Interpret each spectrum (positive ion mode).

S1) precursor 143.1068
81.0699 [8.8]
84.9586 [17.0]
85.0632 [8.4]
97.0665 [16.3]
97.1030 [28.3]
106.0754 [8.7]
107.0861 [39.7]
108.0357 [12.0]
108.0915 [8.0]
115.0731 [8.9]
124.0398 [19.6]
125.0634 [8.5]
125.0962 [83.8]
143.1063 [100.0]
Composition C8H15O2+; not identified further. Estimated probability 0.99. It comes off at 50 s.
Assigned peaks: 81.0699 = C6H9+ | 107.0861 = C8H11+ | 125.0962 = C8H13O+ | 143.1063 = C8H15O2+ precursor
Chance of each structure for C8H14O2 [M+H]+: 4,6-dimethyloxepan-2-one, CC1COC(=O)CC(C)C1, p=0.17 | CCCC1CCCC(=O)O1, p=0.14 | 6,7-dimethyloxepan-2-one, CC1CCCC(=O)OC1C, p=0.05 | 7-ethyloxepan-2-one, CCC1CCCCC(=O)O1, p=0.04 | something else, p=0.60

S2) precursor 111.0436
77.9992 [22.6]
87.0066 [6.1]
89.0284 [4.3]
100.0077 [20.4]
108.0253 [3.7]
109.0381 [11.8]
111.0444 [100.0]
Unassigned. It comes off at 58 s.

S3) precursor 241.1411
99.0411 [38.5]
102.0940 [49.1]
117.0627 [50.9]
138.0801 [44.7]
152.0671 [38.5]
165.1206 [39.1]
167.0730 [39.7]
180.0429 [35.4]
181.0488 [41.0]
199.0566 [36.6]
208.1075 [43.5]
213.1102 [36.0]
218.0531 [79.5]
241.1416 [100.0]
Not annotated. It comes off at 134 s.

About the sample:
Species: Homo sapiens
MS platform: maXis
Material: house floor surface swab
Study: Amazon urbanization skin and environmental samples
